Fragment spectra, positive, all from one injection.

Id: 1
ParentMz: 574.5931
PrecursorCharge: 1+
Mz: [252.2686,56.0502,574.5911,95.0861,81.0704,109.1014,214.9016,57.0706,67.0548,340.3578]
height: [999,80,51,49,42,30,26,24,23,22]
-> Main product ions: 252.2686 C17H34N+, 95.0861 C7H11+, 81.0704 C6H9+, 56.0502 C3H6N+. Formula only (level 4): ion C39H76NO+; adduct uncertain. Elutes at 12.5 min.

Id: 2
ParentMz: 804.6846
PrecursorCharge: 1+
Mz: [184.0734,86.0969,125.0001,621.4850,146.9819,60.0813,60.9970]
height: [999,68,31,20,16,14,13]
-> Assigned ions: 184.0734 C5H15NO4P+, 86.0969 C5H12N+. ether phosphatidylcholine; PC O-38:0; C46H94NO7P; [M+H]+. Elutes at 12.6 min.

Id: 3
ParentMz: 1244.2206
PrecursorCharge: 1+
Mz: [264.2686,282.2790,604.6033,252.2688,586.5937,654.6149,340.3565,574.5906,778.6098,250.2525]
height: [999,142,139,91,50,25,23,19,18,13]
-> Composition C80H159N2O6+; not identified further. Likely class: Sphingolipids. Elutes at 12.4 min.

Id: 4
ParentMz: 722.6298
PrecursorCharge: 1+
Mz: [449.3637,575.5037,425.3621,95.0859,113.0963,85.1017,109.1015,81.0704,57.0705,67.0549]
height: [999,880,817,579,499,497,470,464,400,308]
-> [M+NH4]+ of TG 41:2, C44H80O6 (rule-based lipid annotation). Elutes at 12.6 min.

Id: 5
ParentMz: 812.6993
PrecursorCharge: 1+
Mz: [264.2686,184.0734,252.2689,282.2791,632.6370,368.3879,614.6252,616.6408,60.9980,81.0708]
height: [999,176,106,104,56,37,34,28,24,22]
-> hexosylceramide; HexCer 18:1;O2/24:0; C48H93NO8; [M+H]+. Double-bond positions are not determined. Elutes at 12.5 min.

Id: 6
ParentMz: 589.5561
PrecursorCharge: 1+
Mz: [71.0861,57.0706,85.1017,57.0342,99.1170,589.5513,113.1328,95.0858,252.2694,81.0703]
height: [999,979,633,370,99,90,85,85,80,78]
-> Composition C39H73O3+; not identified further. Elutes at 12.3 min.

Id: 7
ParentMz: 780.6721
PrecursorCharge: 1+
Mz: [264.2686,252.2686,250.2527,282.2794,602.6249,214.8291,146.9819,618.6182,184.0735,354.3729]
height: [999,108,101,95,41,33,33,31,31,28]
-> Main product ions: 282.2794 C18H36NO+, 264.2686 C18H34N+, 252.2686 C17H34N+, 250.2527 C17H32N+. Ion C47H90NO7+, likely [M+H-H2O]+ of C47H91NO8; structure open. Likely class: Sphingolipids. Elutes at 12.2 min.

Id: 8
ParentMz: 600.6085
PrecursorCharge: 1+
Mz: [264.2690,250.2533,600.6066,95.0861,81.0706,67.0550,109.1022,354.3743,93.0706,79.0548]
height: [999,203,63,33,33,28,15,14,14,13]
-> Composition C41H78NO+; not identified further. Likely class: Sphingolipids. Another ion of the same compound would help confirm this. Elutes at 12.6 min.

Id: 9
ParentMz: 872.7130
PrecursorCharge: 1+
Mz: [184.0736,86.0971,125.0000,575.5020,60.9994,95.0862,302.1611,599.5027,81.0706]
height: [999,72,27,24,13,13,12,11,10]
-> Main product ions: 184.0736 C5H15NO4P+, 86.0971 C5H12N+. Level 3: PC 42:1 | C50H98NO8P | [M+H]+. Sum composition; the individual chains are not resolved. Elutes at 12.7 min.

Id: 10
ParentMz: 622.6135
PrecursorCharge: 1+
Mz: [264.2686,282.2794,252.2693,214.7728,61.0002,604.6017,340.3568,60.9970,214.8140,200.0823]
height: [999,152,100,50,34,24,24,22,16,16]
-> Cer 18:1;O2/22:0, C40H79NO3, [M+H]+; ceramide by its class-specific fragments. Elutes at 12.4 min.

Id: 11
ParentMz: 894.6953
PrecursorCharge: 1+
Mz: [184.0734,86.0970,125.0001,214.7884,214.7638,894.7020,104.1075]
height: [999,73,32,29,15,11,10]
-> Fragments: 184.0734 C5H15NO4P+, 86.0970 C5H12N+. phosphatidylcholine; PC 44:4; C52H96NO8P; [M+H]+. Only the total of carbons and double bonds is known. Elutes at 12.2 min.

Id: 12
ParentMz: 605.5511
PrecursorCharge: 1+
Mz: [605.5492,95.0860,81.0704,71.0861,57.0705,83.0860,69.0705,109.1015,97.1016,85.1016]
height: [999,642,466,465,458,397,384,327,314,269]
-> Ion C39H73O4+, likely [M+H-H2O]+ of C39H74O5; structure open. Likely class: Glycerolipids. Elutes at 12.2 min.

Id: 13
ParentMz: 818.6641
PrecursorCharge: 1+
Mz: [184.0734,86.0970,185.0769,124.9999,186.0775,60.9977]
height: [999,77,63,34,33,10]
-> phosphatidylcholine; PC 38:0; C46H92NO8P; [M+H]+. Elutes at 12.2 min.

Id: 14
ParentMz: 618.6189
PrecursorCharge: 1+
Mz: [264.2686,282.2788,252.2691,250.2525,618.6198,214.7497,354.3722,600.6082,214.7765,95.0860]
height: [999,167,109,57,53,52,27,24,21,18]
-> ceramide; Cer 18:1;O2/23:0; C41H81NO3; [M+H-H2O]+. Elutes at 12.3 min.

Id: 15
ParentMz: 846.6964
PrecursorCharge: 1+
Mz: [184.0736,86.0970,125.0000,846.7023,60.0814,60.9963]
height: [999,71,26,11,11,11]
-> Level 3: PC 40:0 | C48H96NO8P | [M+H]+. Only the total of carbons and double bonds is known. Elutes at 12.7 min.

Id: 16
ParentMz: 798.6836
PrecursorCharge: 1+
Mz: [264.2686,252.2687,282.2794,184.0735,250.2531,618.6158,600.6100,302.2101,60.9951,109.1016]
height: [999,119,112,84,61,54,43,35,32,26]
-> [M+H]+ of HexCer 18:1;O2/23:0, C47H91NO8 (rule-based lipid annotation). Double-bond positions are not determined. Elutes at 12.2 min.

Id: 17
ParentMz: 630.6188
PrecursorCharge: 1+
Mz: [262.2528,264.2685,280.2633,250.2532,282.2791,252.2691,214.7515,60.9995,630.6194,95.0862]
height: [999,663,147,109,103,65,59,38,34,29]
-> [M+H-H2O]+ of Cer 42:2;O2, C42H81NO3 (rule-based lipid annotation). Elutes at 12.5 min.

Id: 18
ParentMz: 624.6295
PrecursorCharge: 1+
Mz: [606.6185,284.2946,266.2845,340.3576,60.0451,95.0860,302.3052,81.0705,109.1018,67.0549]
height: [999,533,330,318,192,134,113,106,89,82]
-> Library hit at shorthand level: Cer 40:0;O2 | C40H81NO3 | [M+H]+. Class: ceramide. Elutes at 12.6 min.

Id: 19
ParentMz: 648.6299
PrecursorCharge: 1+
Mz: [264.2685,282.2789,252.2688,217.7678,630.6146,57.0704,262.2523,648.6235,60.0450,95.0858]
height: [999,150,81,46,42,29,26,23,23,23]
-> Fragment formulas: 282.2789 C18H36NO+, 264.2685 C18H34N+, 252.2688 C17H34N+. Cer 18:1;O2/24:1, C42H81NO3, [M+H]+; ceramide by its class-specific fragments. Elutes at 12.3 min.

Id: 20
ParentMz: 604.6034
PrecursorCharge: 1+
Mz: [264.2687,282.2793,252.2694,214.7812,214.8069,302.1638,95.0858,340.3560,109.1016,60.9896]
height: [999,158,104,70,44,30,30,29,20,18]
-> [M+H-H2O]+ of Cer 18:1;O2/22:0, C40H79NO3 (rule-based lipid annotation). Double-bond positions are not determined. Elutes at 12.5 min.

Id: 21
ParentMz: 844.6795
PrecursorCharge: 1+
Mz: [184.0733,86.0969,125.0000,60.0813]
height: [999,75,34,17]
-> Ion C48H95NO8P+, likely [M+H]+ of C48H94NO8P; structure open. Likely class: Glycerophospholipids. Elutes at 12.2 min.

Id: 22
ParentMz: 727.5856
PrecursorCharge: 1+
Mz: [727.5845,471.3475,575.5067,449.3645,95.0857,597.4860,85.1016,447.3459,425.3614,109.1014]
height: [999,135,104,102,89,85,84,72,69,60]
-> Best ion formula, uncertain: C44H80NaO6+. Elutes at 12.6 min.

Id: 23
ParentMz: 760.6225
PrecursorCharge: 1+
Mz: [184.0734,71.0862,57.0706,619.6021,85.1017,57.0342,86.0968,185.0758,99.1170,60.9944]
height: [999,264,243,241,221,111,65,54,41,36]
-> Composition C43H87NO7P+; not identified further. Elutes at 12.2 min.

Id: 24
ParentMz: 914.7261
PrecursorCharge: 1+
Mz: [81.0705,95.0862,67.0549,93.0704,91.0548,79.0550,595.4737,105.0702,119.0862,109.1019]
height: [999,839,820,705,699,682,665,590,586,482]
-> Best ion formula, uncertain: C59H96NO6+. Elutes at 12.7 min.

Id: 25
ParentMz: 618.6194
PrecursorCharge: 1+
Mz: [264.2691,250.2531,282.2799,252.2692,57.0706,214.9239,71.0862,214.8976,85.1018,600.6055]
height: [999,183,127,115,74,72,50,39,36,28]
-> Main product ions: 282.2799 C18H36NO+, 264.2691 C18H34N+, 252.2692 C17H34N+, 250.2531 C17H32N+, 71.0862 C5H11+, 57.0706 C4H9+. Head-group and chain ions give ceramide: Cer 18:1;O2/23:0, C41H81NO3, [M+H-H2O]+. Elutes at 12.8 min.

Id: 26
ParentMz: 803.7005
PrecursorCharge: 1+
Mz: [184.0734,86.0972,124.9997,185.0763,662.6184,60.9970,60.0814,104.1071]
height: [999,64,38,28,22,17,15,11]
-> SM 41:0;O2, C46H95N2O6P, [M+H]+; sphingomyelin by its class-specific fragments. Only the total of carbons and double bonds is known. Elutes at 12.4 min.

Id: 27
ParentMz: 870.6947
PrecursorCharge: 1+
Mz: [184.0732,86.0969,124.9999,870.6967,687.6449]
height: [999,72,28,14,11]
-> Ion C50H97NO8P+, likely [M+H]+ of C50H96NO8P; structure open. Likely class: Glycerophospholipids. Elutes at 12.3 min.

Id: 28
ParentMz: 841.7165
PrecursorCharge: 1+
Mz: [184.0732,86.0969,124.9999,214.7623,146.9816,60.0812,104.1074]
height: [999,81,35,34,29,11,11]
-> Lipid SM 44:2;O2 (C49H97N2O6P, [M+H]+); chains and positions are not fixed. Elutes at 12.3 min.

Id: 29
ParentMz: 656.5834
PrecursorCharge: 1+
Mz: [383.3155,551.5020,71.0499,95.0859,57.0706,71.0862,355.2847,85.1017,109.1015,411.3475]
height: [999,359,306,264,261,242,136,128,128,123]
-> Peaks explained: 383.3155 C23H43O4+, 355.2847 C21H39O4+, 95.0859 C7H11+, 71.0862 C5H11+, 71.0499 C4H7O+, 57.0706 C4H9+. Ion C39H78NO6+, likely [M+NH4]+ of C39H74O6; structure open. Likely class: Glycerolipids. Elutes at 12.5 min.

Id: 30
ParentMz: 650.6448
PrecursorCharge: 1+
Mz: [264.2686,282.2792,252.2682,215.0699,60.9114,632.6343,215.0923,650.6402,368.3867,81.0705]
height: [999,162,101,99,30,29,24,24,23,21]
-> Main product ions: 282.2792 C18H36NO+, 264.2686 C18H34N+. Lipid: Cer 18:1;O2/24:0 (C42H83NO3, [M+H]+). Elutes at 12.9 min.

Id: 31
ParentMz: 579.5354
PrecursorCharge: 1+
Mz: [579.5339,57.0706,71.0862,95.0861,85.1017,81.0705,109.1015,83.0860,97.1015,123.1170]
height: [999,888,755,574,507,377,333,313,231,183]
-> Composition C37H71O4+; not identified further. Likely class: Glycerolipids. Elutes at 12.2 min.

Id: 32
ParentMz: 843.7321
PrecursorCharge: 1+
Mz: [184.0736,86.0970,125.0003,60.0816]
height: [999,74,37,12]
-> Composition C49H100N2O6P+; not identified further. Likely class: Sphingolipids. Elutes at 12.8 min.

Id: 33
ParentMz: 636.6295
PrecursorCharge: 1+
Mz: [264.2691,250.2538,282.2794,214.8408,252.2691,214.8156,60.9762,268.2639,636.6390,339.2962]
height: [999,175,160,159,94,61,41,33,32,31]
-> Head-group and chain ions give ceramide: Cer 18:1;O2/23:0, C41H81NO3, [M+H]+. Elutes at 12.6 min.

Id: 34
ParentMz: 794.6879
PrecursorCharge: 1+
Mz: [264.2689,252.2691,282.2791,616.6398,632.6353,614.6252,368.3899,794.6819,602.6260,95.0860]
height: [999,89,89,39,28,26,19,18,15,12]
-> Ion C48H92NO7+, likely [M+H-H2O]+ of C48H93NO8; structure open. Likely class: Sphingolipids. Elutes at 12.4 min.

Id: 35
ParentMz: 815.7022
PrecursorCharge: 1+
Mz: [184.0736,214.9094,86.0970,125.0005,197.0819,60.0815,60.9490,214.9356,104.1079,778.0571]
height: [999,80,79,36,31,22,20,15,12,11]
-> Lipid: SM 42:1;O2 (C47H95N2O6P, [M+H]+). Only the total of carbons and double bonds is known. Elutes at 12.5 min.

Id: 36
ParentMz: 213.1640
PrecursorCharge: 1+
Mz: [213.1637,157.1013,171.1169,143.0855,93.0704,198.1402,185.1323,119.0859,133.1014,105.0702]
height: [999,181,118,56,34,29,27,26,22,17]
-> Main product ions: 171.1169 C13H15+, 157.1013 C12H13+. Best ion formula, uncertain: C16H21+. Elutes at 12.5 min.

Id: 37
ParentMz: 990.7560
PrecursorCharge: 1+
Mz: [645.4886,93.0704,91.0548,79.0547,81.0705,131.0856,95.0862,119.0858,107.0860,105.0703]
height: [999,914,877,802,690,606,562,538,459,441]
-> Ion C65H100NO6+, likely [M+NH4]+ of C65H96O6; structure open. Likely class: Glycerolipids. Elutes at 12.8 min.

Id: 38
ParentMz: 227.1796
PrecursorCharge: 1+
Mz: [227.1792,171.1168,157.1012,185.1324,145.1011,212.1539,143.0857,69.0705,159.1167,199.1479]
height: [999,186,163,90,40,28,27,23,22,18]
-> Composition C17H23+; not identified further. Elutes at 12.6 min.

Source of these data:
Organism or sample type: Mus musculus
Acquired on: Thermo Q Exactive HF-X Orbitrap
Study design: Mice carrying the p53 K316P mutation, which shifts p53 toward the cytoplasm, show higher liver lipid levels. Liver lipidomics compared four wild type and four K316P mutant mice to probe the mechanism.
Strain: C57BL/6J
Extract: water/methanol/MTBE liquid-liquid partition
Genotype: wild type
Material: liver
Method: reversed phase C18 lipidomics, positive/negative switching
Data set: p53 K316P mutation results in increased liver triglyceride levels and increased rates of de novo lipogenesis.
